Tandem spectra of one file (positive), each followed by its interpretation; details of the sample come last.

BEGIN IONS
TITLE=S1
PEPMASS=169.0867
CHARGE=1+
79.0549 7 C6H7+ loss of C3H6O3
81.0705 25 C6H9+ loss of C3H4O3
93.0704 8 C7H9+ loss of C2H4O3
95.0497 30 C6H7O+ loss of C3H6O2
95.0861 8 C7H11+ loss of C2H2O3
107.0860 13 C8H11+ loss of CH2O3
109.0652 100 C7H9O+ loss of C2H4O2
110.0604 8
110.0685 7
111.0444 24 C6H7O2+ loss of C3H6O
111.0808 8 C7H11O+ loss of C2H2O2
123.0808 41 C8H11O+ loss of CH2O2
125.0600 9 C7H9O2+ loss of C2H4O
125.0964 7 C8H13O+ loss of CO2
126.0553 6
127.0757 9 C7H11O2+ loss of C2H2O
128.9510 17
135.0555 12
137.0598 5 C8H9O2+ loss of CH4O
140.0707 6
141.0699 6
141.0911 9 C8H13O2+ loss of CO
143.0857 6
151.0391 7
151.0755 15 C9H11O2+ loss of H2O
153.0912 6
167.0707 13
169.0861 37 C9H13O3+ precursor
END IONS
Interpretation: The ion is C9H13O3+. Confidence 1.00. Elutes at 258 s.

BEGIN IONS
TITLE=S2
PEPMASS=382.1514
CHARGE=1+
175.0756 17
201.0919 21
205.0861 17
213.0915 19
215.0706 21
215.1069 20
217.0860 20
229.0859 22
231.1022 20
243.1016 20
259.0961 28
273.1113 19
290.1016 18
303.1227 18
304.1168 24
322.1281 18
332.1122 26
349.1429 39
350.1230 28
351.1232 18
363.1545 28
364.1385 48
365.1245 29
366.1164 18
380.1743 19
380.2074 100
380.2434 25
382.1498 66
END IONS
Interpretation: Unassigned. Elutes at 258 s.

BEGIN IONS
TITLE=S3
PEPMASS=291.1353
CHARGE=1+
84.0451 14 C4H6NO+
114.0918 34 C6H12NO+ loss of C9H7NO3
120.0811 49 C8H10N+ loss of C7H9NO4
124.0761 16 C7H10NO+ loss of C8H9NO3
159.0807 15 C11H11O+ loss of C4H8N2O3
163.0749 12 C10H11O2+ loss of C5H8N2O2
163.0863 27 C9H11N2O+ loss of C6H8O3
173.0965 15 C12H13O+ loss of C3H6N2O3
175.0756 12 C11H11O2+ loss of C4H8N2O2
180.1022 35 C10H14NO2+ loss of C5H5NO2
185.0964 12 C13H13O+ loss of C2H6N2O3
187.0757 17 C12H11O2+ loss of C3H8N2O2
189.0914 14 C12H13O2+ loss of C3H6N2O2
201.0906 13 C13H13O2+ loss of C2H6N2O2
203.1073 14 C13H15O2+ loss of C2H4N2O2
217.0865 14 C13H13O3+ loss of C2H6N2O
219.1012 12 C13H15O3+ loss of C2H4N2O
231.1010 19 C14H15O3+ loss of CH4N2O
231.1125 37 C13H15N2O2+ loss of C2H4O2
232.0966 14 C13H14NO3+ loss of C2H5NO
246.1120 17 C14H16NO3+ loss of CH3NO
248.1281 13 C14H18NO3+ loss of HNCO
259.1092 12 C14H15N2O3+ loss of CH4O
260.0915 13 C14H14NO4+ loss of CH5N
261.1240 13 C14H17N2O3+ loss of CH2O
274.1068 13 C15H16NO4+ loss of NH3
289.1559 30
291.1361 100 C15H19N2O4+ precursor
END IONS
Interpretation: Ion formula probably C15H19N2O4+. Confidence 0.80. Elutes at 258 s.

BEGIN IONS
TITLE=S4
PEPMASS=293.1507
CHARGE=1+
114.0917 9 C6H12NO+ loss of C9H9NO3
119.0858 7 C9H11+ loss of C6H10N2O4
124.0760 9 C7H10NO+ loss of C8H11NO3
150.0915 11 C9H12NO+ loss of C6H9NO3
163.0867 100 C9H11N2O+ loss of C6H10O3
164.0899 8
177.0912 7 C11H13O2+ loss of C4H8N2O2
187.0754 7 C12H11O2+ loss of C3H10N2O2
188.1071 7 C12H14NO+ loss of C3H7NO3
189.0911 9 C12H13O2+ loss of C3H8N2O2
202.0863 11 C12H12NO2+ loss of C3H9NO2
217.0862 7 C13H13O3+ loss of C2H8N2O
232.0961 7 C13H14NO3+ loss of C2H7NO
233.0808 9 C13H13O4+ loss of C2H8N2
234.1127 17 C13H16NO3+ loss of C2H5NO
248.1280 15 C14H18NO3+ loss of CH3NO
258.1125 15 C15H16NO3+ loss of H2O + NH3
260.0916 8
261.1236 20 C14H17N2O3+ loss of CH4O
262.1074 48 C14H16NO4+ loss of CH5N
263.1392 7 C14H19N2O3+ loss of CH2O
274.1067 7
275.1407 10 C15H19N2O3+ loss of H2O
276.1231 38 C15H18NO4+ loss of NH3
276.1585 9
291.1349 10
291.1756 8
293.1501 97 C15H21N2O4+ precursor
END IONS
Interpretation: C15H21N2O4+; most likely C15H17NO4 as [M+NH4]+. No structure assigned. Confidence 0.97. Elutes at 260 s.

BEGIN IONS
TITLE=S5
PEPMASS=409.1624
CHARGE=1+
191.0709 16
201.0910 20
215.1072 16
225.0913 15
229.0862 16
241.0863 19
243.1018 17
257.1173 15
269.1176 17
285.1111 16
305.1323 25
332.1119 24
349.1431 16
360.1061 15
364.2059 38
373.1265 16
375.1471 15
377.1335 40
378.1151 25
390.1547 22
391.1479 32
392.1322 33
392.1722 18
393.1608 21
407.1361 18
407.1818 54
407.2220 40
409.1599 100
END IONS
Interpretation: No annotation. Elutes at 261 s.

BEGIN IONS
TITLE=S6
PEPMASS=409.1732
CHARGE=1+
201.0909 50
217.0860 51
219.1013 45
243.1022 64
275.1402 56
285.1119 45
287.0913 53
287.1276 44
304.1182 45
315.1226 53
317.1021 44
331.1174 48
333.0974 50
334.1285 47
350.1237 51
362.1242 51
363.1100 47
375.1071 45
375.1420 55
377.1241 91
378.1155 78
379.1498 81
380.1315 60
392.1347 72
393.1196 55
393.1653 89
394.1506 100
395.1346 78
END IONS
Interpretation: No confident match or formula. Elutes at 261 s.

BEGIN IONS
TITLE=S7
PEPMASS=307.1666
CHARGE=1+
86.0971 29 C5H12N+
120.0811 42 C8H10N+ loss of C8H13NO4
136.0758 9 C8H10NO+ loss of C8H13NO3
161.0963 6 C11H13O+ loss of C5H10N2O3
179.0705 10 C10H11O3+ loss of C6H12N2O
180.1021 44 C10H14NO2+ loss of C6H9NO2
189.0912 7 C12H13O2+ loss of C4H10N2O2
196.0970 28 C10H14NO3+ loss of C6H9NO
201.0913 7 C13H13O2+ loss of C3H10N2O2
232.0965 6 C13H14NO3+ loss of C3H9NO
246.0759 14
246.1124 11 C14H16NO3+ loss of C2H7NO
247.0961 7 C14H15O4+ loss of C2H8N2
248.0915 6 C13H14NO4+ loss of C3H9N
248.1276 6 C14H18NO3+ loss of C2H5NO
261.1119 6 C15H17O4+ loss of CH6N2
262.1065 6 C14H16NO4+ loss of C2H7N
274.1065 8
275.1039 8
275.1393 14 C15H19N2O3+ loss of CH4O
276.1233 10 C15H18NO4+ loss of CH5N
277.1194 6 C14H17N2O4+ loss of C2H6
288.1225 7
289.1556 15 C16H21N2O3+ loss of H2O
290.1012 6
290.1388 9 C16H20NO4+ loss of NH3
305.1517 7
307.1653 100 C16H23N2O4+ precursor
END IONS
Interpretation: The ion is C16H23N2O4+. Confidence 0.99. Elutes at 261 s.

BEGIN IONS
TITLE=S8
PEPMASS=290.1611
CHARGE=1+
101.0602 16 C5H9O2+ loss of C8H15NO4
109.0652 12 C7H9O+ loss of C6H15NO5
111.0444 12 C6H7O2+ loss of C7H17NO4
121.1015 7 C9H13+ loss of C4H11NO6
127.0756 26 C7H11O2+ loss of C6H13NO4
139.1119 13 C9H15O+ loss of C4H9NO5
167.1068 15 C10H15O2+ loss of C3H9NO4
169.0860 100 C9H13O3+ loss of C4H11NO3
170.0894 8
173.0963 8 C12H13O+ loss of CH11NO5
185.0963 6
185.1174 13 C10H17O3+ loss of C3H7NO3
201.0913 9 C13H13O2+ loss of H11NO4
216.1019 9
217.0865 8
227.1280 29 C12H19O4+ loss of CH5NO2
229.0862 8
231.1017 7
232.0963 7
237.1122 8 C13H17O4+ loss of 2 H2O + NH3
245.1168 7
246.1121 8
255.1231 8 C13H19O5+ loss of H2O + NH3
259.1092 7
273.1347 19 C13H21O6+ loss of NH3
288.1581 7
288.1954 12
290.1590 13 C13H24NO6+ precursor
END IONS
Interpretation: The ion is C13H24NO6+. Confidence 0.99. Elutes at 261 s.

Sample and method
Listed for the study as a whole: Synechococcus, environmental samples
Acquired on: Q Exactive HF-X
Study design: Interlaboratory comparison of LC-MS analysis of marine dissolved organic matter and algal extracts. Runs are replicate injections of DOM samples and blanks from one lab in positive mode.
Preparation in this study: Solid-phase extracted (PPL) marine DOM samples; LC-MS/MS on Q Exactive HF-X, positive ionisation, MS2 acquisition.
Method: positive mode, MS2, Q Exactive HF-X
Study: DOM Interlab-LCMS 2021 - lab 18
Repository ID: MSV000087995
